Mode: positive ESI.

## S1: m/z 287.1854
81.0700:345[C6H9+] 93.0698:327[C7H9+] 95.0855:175[C7H11+] 97.1011:201[C7H13+] 121.1011:939 139.1116:999[C9H15O+] 149.0960:180[C10H13O+] 203.1275:415[C10H19O4+ loss of C5H8O] 231.1590:282 287.1851:267[C15H27O5+ (precursor)]
-> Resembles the [M+H]+ spectrum of 10-Methoxy-10-oxodecanoic acid (COC(=O)CCCCCCCCC(=O)O, m/z 217.1434); the precursor differs by +C4H6O. That gives C15H26O5 ([M+H]+). The scaffold is a hypothesis. RT 262 s.

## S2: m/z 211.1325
81.0336:999[C5H5O+] 81.0700:310[C6H9+] 83.0492:407[C5H7O+] 83.0856:384[C6H11+] 91.0541:289[C7H7+] 95.0491:387[C6H7O+] 119.0854:310[C9H11+ loss of C3H8O3] 157.1011:263[C12H13+ loss of 3 H2O] 175.1116:284[C12H15O+ loss of 2 H2O] 193.1221:569[C12H17O2+ loss of H2O]
-> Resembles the [M+H-H2O]+ spectrum of Brassylic acid (O=C(O)CCCCCCCCCCCC(=O)O, m/z 227.1642); the precursor differs by -CH4. That gives C12H19O3+. The formula is firmer than the structure. RT 263 s.

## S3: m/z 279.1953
81.0699:463[C6H9+] 93.0698:352[C7H9+] 95.0854:346[C7H11+] 107.0854:429[C8H11+] 111.0803:548[C7H11O+] 125.0960:999 149.0961:537[C10H13O+] 151.1118:370[C10H15O+] 261.1848:422[C17H25O2+ loss of H2O] 279.1956:461[C17H27O3+ (precursor)]
-> Ion formula C17H27O3+; adduct and structure open. Confidence 1.00. RT 263 s.

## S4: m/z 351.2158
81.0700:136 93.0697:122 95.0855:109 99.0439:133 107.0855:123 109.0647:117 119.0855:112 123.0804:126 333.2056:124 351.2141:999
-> Not annotated. RT 264 s.

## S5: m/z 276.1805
93.0699:525[C7H9+] 105.0700:347[C8H9+] 119.0854:476[C9H11+] 121.1012:999 131.0857:732[C10H11+] 149.0953:610[C10H13O+] 167.1060:699[C10H15O2+] 258.1572:509 258.1905:606 258.2209:450
-> Ion formula C13H26NO5+; adduct and structure open. Another ion of the same compound would help confirm this. Confidence 0.93. RT 265 s.

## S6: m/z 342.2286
95.0855:357[C7H11+] 121.1010:154 125.0959:280 139.1115:229[C9H15O+] 167.1062:370[C10H15O2+] 195.1016:412[C11H15O3+] 209.1172:306[C12H17O3+] 249.1482:357[C15H21O3+ loss of C3H11NO2] 267.1591:999[C15H23O4+ loss of C3H9NO] 289.1793:165[C18H25O3+ loss of 2 H2O + NH3]
-> Ion formula C18H32NO5+; adduct and structure open. Confidence 0.94. RT 265 s.

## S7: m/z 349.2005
93.0698:150[C7H9+] 95.0854:148[C7H11+] 99.0440:160[C5H7O2+] 107.0857:167[C8H11+] 121.1010:159 123.0804:151 135.0801:157 205.1218:141[C13H17O2+] 331.1900:189[C20H27O4+ loss of H2O] 349.1990:999[C20H29O5+ (precursor)]
-> Ion formula C20H29O5+; adduct and structure open. Confidence 0.99. RT 265 s.

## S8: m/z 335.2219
81.0700:465[C6H9+] 85.0648:449[C5H9O+] 93.0698:507[C7H9+] 95.0854:521[C7H11+] 99.0441:493[C5H7O2+] 107.0853:676[C8H11+] 109.0648:480[C7H9O+] 123.0802:546 125.0959:573 335.2207:999[C20H31O4+ (precursor)]
-> Ion formula C20H31O4+; adduct and structure open. Confidence 1.00. RT 266 s.

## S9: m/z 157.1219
79.0544:598[C6H7+ loss of C3H10O2] 83.0492:952[C5H7O+ loss of C4H10O] 83.0856:761[C6H11+ loss of C3H6O2] 93.0699:999[C7H9+ loss of C2H8O2] 95.0854:708[C7H11+ loss of C2H6O2] 97.0648:973[C6H9O+ loss of C3H8O] 97.1010:785[C7H13+ loss of C2H4O2] 139.1116:965[C9H15O+ loss of H2O] 142.0777:737 157.1218:902[C9H17O2+ (precursor)]
-> C9H17O2+; most likely C9H16O2 as [M+H]+. No structure assigned. Likely class: Lactones. Confidence 0.99. RT 266 s.
Chance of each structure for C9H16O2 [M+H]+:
  Delta-nonalactone, CCCCC1CCCC(=O)O1: 0.42
  -Nonanolactone, CCCCCC1CCC(=O)O1: 0.08
  4-Oxononanal, CCCCCC(=O)CCC=O: 0.03
  none of these: 0.47

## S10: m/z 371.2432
79.0543:327[C6H7+] 81.0700:341[C6H9+] 83.0857:293[C6H11+] 95.0855:231[C7H11+] 97.1011:605[C7H13+] 107.0854:336[C8H11+] 109.1012:999[C8H13+] 125.0960:536 279.1954:834[C17H27O3+ loss of C3H8O3] 371.2415:531[C20H35O6+ (precursor)]
-> Ion formula C20H35O6+; adduct and structure open. Another ion of the same compound would help confirm this. Confidence 0.97. RT 267 s.

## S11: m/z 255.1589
83.0492:340[C5H7O+] 111.0440:901[C6H7O2+] 111.0804:293[C7H11O+] 135.1167:498[C10H15+] 145.1011:332[C11H13+] 153.1273:999[C10H17O+] 163.1115:912[C11H15O+ loss of C3H8O3] 181.1222:800[C11H17O2+ loss of C3H6O2] 191.1065:500[C12H15O2+ loss of C2H8O2] 227.1275:456[C12H19O4+ loss of C2H4]
-> Best ion formula, uncertain: C14H23O4+. Confidence 0.78. RT 267 s.

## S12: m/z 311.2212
81.0700:359[C6H9+] 93.0698:282[C7H9+] 95.0854:475[C7H11+] 99.0804:347[C6H11O+] 109.1011:455[C8H13+] 123.0803:402 139.1115:630[C9H15O+] 151.1116:466[C10H15O+] 275.2004:385[C18H27O2+ loss of 2 H2O] 293.2105:999[C18H29O3+ loss of H2O]
-> Ion formula C18H31O4+; adduct and structure open. Confidence 1.00. RT 268 s.

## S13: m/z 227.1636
79.0542:262[C6H7+] 81.0699:239[C6H9+] 83.0856:265[C6H11+] 93.0697:349[C7H9+] 97.1011:855[C7H13+] 107.0855:447[C8H11+] 109.1012:287[C8H13+] 125.0960:999 153.1272:245[C10H17O+ loss of C3H6O2] 189.1122:547
-> Ion formula C13H23O3+; adduct and structure open. Confidence 1.00. RT 269 s.

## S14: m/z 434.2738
83.0855:433[C6H11+] 109.1012:391[C8H13+] 111.0804:292[C7H11O+] 123.1166:384[C9H15+] 125.0961:324 175.0964:317[C8H15O4+] 213.1119:962[C11H17O4+] 227.1281:482[C12H19O4+] 231.1226:321[C11H19O5+] 399.2377:999[C21H35O7+ loss of H2O + NH3]
-> C21H40NO8+; most likely C21H36O8 as [M+NH4]+. No structure assigned. Confidence 0.99. RT 271 s.

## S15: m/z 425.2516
79.0543:274[C6H7+] 93.0698:262[C7H9+] 95.0854:308[C7H11+] 97.1012:288[C7H13+] 107.0854:374[C8H11+] 135.1167:550[C10H15+] 145.1010:352[C11H13+] 163.1116:849[C11H15O+] 227.1274:999[C12H19O4+] 425.2551:784[C23H37O7+ (precursor)]
-> Best ion formula, uncertain: C23H37O7+. Confidence 0.81. RT 272 s.

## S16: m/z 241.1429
79.0543:195[C6H7+] 81.0701:267[C6H9+] 93.0698:397[C7H9+] 95.0853:189[C7H11+] 105.0697:166[C8H9+] 107.0855:325[C8H11+] 121.1010:646 131.0854:468[C10H11+] 149.0960:999[C10H13O+ loss of C3H8O3] 213.1117:658[C11H17O4+ loss of C2H4]
-> Ion formula C13H21O4+; adduct and structure open. Possibly formed in the source. Confidence 1.00. RT 272 s.

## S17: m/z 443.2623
95.0854:342[C7H11+] 97.1011:500[C7H13+] 107.0853:471[C8H11+] 125.0961:392 135.1167:481[C10H15+] 145.1007:345[C11H13+] 163.1115:819[C11H15O+] 217.1431:681[C11H21O4+] 227.1275:999[C12H19O4+] 425.2557:314
-> C23H39O8+; most likely C23H38O8 as [M+H]+. No structure assigned. Confidence 0.93. RT 273 s.

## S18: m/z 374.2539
93.0696:148[C7H9+] 95.0853:161[C7H11+] 123.0803:435 151.1112:195[C10H15O+] 183.1013:999[C10H15O3+] 257.1535:274[C17H21O2+] 275.1635:261[C17H23O3+ loss of C2H13NO3] 293.1734:244[C17H25O4+ loss of C2H11NO2] 311.1851:797[C17H27O5+ loss of C2H9NO] 356.2939:283
-> C19H36NO6+; most likely C19H32O6 as [M+NH4]+. No structure assigned. Confidence 0.91. RT 273 s.

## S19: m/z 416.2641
85.0648:325[C5H9O+] 93.0696:207[C7H9+] 99.0440:999[C5H7O2+] 101.0595:379[C5H9O2+] 113.0595:322[C6H9O2+] 133.1013:454 147.1167:221[C11H15+] 175.1118:632[C12H15O+] 193.1221:686[C12H17O2+] 211.1325:774[C12H19O3+]
-> C21H38NO7+; most likely C21H34O7 as [M+NH4]+. No structure assigned. Confidence 0.93. RT 276 s.

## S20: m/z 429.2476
81.0700:493[C6H9+] 83.0856:470[C6H11+] 93.0698:539[C7H9+] 97.1011:999[C7H13+] 107.0854:472[C8H11+] 121.1010:727 125.0959:978 139.1115:748[C9H15O+] 189.1118:500[C9H17O4+] 429.2469:993[C22H37O8+ (precursor)]
-> Ion formula C22H37O8+; adduct and structure open. Possibly formed in the source. Confidence 0.98. RT 276 s.

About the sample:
Source given for the study: Homo sapiens
Instrument: Q Exactive
Preparation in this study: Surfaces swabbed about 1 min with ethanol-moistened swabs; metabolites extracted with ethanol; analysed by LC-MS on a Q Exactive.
Setting: house
Extract: ethanol
Material: surface swab
Data set: Homechem LCMS data
Repository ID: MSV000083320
